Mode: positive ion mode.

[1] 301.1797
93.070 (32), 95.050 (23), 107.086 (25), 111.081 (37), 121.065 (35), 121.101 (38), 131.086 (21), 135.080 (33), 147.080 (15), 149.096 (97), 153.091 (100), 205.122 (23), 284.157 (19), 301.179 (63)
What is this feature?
Composition C19H25O3+; not identified further. Confidence 1.00. RT = 6.6 min

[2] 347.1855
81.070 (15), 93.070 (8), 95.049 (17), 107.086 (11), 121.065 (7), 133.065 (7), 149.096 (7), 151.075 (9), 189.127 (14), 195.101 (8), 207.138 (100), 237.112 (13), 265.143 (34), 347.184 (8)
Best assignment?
Composition C20H27O5+; not identified further. Confidence 1.00. RT = 6.7 min

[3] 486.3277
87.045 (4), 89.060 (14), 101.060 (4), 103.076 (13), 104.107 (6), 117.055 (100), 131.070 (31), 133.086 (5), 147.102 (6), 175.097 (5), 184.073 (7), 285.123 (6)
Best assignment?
Likely formula C22H44O10 ([M+NH4]+, ion C22H48NO10+). Class: Carboxylic acids and derivatives. Confidence 0.98. RT = 6.7 min.
Structure candidates for C22H44O10 [M+NH4]+, most likely first: COCCOCCOCCOCCOCCOCCOCCOCCC(=O)OC(C)(C)C (0.16); CCCCOCCOCCOCCOCCOCCOCCOCCOCCC(=O)OC (0.11); CCOC(=O)CCOCCOCCOCCOCCOCCOCCOCCOC(C)C (0.05); other (0.68)

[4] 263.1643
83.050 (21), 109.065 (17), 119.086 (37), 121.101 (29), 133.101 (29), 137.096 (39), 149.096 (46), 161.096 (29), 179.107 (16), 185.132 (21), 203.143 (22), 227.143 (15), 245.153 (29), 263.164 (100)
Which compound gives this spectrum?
Composition C16H23O3+; not identified further. Confidence 1.00. RT = 6.7 min

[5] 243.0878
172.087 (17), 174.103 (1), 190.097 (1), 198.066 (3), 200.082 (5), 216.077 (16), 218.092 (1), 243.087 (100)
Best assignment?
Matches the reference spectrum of lumichrome. Formula C12H10N4O2, ion [M+H]+, structure Cc1cc2nc3[nH]c(=O)[nH]c(=O)c3nc2cc1C. Compound class: Organoheterocyclic compounds > Pteridines and derivatives. RT = 6.7 min

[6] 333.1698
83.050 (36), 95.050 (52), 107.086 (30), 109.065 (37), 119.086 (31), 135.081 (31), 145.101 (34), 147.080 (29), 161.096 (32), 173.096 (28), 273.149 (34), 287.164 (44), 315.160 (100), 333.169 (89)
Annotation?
Composition C19H25O5+; not identified further. Confidence 1.00. RT = 6.7 min

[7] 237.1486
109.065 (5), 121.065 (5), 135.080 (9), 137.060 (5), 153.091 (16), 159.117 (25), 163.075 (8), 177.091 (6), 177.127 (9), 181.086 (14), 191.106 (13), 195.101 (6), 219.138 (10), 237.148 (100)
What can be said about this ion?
Composition C14H21O3+; not identified further. Confidence 1.00. RT = 6.7 min

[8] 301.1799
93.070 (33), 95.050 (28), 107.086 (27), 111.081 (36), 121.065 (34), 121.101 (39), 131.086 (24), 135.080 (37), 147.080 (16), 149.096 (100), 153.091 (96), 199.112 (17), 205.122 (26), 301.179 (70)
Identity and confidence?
Peaks explained: 153.091 C9H13O2+, 121.065 C8H9O+, 111.081 C7H11O+. Composition C19H25O3+; not identified further. Confidence 1.00. RT = 6.7 min

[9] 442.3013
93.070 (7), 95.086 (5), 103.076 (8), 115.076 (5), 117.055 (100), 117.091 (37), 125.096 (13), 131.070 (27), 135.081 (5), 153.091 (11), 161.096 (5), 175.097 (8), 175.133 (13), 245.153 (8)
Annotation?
Likely formula C20H40O9 ([M+NH4]+, ion C20H44NO9+). Confidence 0.94. RT = 6.7 min

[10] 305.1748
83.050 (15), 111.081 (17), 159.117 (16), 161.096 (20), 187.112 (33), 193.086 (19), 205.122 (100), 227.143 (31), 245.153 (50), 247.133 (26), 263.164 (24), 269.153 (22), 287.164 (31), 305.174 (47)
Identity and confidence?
Assigned ions: 287.164 C18H23O3+, 247.133 C15H19O3+, 245.153 C16H21O2+, 227.143 C16H19O+, 205.122 C13H17O2+, 187.112 C13H15O+. Composition C18H25O4+; not identified further. Confidence 1.00. RT = 6.7 min

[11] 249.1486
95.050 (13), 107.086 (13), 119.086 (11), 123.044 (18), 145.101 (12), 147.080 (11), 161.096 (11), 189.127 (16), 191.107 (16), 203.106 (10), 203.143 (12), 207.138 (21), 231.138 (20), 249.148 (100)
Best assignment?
Composition C15H21O3+; not identified further. Confidence 1.00. RT = 6.7 min

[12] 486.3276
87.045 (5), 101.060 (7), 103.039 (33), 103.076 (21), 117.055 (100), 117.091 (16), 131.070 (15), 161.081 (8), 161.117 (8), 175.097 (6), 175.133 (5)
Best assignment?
Fragments: 117.055 C5H9O3+, 103.039 C4H7O3+. Likely formula C22H44O10 ([M+NH4]+, ion C22H48NO10+). Class: Carboxylic acids and derivatives. Confidence 0.95. RT = 6.8 min

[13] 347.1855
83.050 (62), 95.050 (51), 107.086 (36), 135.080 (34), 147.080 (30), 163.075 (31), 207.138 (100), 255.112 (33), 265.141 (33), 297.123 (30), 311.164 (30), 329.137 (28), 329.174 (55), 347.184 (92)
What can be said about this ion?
Composition C20H27O5+; not identified further. Confidence 1.00. RT = 6.8 min

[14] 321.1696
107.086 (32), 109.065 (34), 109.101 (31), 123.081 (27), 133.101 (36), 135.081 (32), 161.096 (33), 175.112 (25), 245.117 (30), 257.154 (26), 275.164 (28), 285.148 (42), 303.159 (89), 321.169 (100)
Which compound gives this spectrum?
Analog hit: artemisinin | CC1CCC2C(C)C(=O)OC3OC4(C)CCC1C32OO4 | [M+H-H2O]+ | delta +56.0262 | +C3H4O. Ion formula C18H25O5+. The link is tentative. RT = 6.8 min

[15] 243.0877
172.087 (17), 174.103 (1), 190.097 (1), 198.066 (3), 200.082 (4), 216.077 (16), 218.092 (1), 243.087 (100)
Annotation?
C12H10N4O2, seen as [M+H]+. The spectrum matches lumichrome, Cc1cc2nc3[nH]c(=O)[nH]c(=O)c3nc2cc1C (MSI level 2). Class: Organoheterocyclic compounds / Pteridines and derivatives. RT = 6.8 min

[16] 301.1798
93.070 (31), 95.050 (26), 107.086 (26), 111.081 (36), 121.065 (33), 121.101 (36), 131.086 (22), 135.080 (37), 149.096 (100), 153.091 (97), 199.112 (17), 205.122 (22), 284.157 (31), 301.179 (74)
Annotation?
Composition C19H25O3+; not identified further. Confidence 1.00. RT = 6.8 min

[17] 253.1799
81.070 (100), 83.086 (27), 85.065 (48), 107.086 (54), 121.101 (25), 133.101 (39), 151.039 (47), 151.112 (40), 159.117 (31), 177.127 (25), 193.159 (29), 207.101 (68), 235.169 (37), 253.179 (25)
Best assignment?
Main product ions: 107.086 C8H11+, 85.065 C5H9O+, 81.070 C6H9+. Composition C15H25O3+; not identified further. Confidence 1.00. RT = 6.8 min

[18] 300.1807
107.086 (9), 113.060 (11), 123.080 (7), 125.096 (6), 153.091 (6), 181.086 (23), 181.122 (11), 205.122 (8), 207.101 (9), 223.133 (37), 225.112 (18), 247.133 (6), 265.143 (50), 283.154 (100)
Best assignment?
Composition C15H26NO5+; not identified further. Confidence 1.00. RT = 6.9 min

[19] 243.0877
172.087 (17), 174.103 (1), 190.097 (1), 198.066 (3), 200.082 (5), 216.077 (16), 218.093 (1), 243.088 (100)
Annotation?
Level 2: lumichrome | C12H10N4O2 | [M+H]+ | Cc1cc2nc3[nH]c(=O)[nH]c(=O)c3nc2cc1C. RT = 6.9 min

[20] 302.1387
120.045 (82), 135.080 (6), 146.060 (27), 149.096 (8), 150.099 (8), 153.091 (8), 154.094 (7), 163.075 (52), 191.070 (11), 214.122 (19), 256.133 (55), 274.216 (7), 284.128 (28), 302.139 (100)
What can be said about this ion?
Peaks explained: 256.133 C16H18NO2+, 120.045 C7H6NO+. Likely formula C17H19NO4 ([M+H]+, ion C17H20NO4+). Confidence 0.86. RT = 6.9 min

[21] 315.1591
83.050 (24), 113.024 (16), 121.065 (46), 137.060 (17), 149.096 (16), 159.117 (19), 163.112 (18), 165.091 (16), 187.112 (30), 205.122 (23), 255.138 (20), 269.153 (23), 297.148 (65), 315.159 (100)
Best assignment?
Fragments: 297.148 C19H21O3+, 269.153 C18H21O2+, 205.122 C13H17O2+, 187.112 C13H15O+, 121.065 C8H9O+, 83.050 C5H7O+. Composition C19H23O4+; not identified further. Confidence 1.00. RT = 6.9 min

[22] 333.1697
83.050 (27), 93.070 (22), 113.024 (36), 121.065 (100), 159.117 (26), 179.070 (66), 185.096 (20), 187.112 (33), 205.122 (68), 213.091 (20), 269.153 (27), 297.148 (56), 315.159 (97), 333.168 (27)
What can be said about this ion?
Composition C19H25O5+; not identified further. Confidence 1.00. RT = 6.9 min

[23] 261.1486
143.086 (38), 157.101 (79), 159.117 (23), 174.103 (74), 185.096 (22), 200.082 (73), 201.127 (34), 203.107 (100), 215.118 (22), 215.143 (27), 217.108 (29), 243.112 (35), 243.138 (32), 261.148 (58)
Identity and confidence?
Composition C16H21O3+; not identified further. Confidence 1.00. RT = 6.9 min

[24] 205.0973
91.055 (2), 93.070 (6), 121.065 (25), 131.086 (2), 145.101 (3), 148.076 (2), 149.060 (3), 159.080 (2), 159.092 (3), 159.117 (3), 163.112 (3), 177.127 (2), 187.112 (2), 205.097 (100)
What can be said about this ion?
Composition C11H13N2O2+; not identified further. Confidence 1.00. RT = 6.9 min

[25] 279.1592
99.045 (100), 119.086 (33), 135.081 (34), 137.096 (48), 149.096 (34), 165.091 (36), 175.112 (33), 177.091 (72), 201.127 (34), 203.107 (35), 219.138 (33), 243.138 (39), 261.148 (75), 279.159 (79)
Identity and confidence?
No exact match. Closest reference: artemisinin, CC1CCC2C(C)C(=O)OC3OC4(C)CCC1C32OO4 ([M+H-H2O]+ 265.1434), shifted by +14.0157 (+CH2). That gives C16H23O4+. The link is tentative. RT = 6.9 min

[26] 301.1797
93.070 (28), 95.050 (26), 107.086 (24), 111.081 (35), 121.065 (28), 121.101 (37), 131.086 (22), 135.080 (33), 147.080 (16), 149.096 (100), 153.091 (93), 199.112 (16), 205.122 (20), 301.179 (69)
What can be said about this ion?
Composition C19H25O3+; not identified further. Confidence 1.00. RT = 6.9 min

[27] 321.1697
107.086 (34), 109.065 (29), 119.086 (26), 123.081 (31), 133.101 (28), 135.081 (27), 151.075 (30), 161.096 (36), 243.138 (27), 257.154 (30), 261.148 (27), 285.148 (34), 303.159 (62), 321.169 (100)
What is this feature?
Composition C18H25O5+; not identified further. Confidence 0.96. RT = 6.9 min

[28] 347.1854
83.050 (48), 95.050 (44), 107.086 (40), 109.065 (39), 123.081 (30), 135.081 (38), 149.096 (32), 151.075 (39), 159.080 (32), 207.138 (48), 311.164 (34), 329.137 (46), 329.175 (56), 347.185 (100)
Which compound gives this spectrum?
Composition C20H27O5+; not identified further. Confidence 1.00. RT = 6.9 min

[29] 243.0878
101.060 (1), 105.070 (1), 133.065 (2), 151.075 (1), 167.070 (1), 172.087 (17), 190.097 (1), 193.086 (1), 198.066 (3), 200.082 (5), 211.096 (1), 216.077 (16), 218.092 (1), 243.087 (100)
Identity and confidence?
Assigned ions: 216.077 C11H10N3O2+, 172.087 C10H10N3+. lumichrome, C12H10N4O2, [M+H]+, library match (level 2). SMILES n1c2cc(C)c(C)cc2nc2c(=O)[nH]c(=O)[nH]c12 No standard was run, so an isomer is possible. RT = 7.0 min

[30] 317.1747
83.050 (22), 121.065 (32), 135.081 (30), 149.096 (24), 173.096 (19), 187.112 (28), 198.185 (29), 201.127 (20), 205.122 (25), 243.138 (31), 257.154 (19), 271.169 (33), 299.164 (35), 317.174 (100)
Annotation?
Fragments: 299.164 C19H23O3+, 271.169 C18H23O2+, 243.138 C16H19O2+, 205.122 C13H17O2+, 187.112 C13H15O+, 121.065 C8H9O+. Composition C19H25O4+; not identified further. Confidence 0.99. RT = 7.0 min

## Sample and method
Species named by the depositors: Bacillariophyta
MS platform: Q Exactive
Preparation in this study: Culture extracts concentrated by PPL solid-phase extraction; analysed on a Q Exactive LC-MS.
Extract: PPL solid-phase extraction
Study: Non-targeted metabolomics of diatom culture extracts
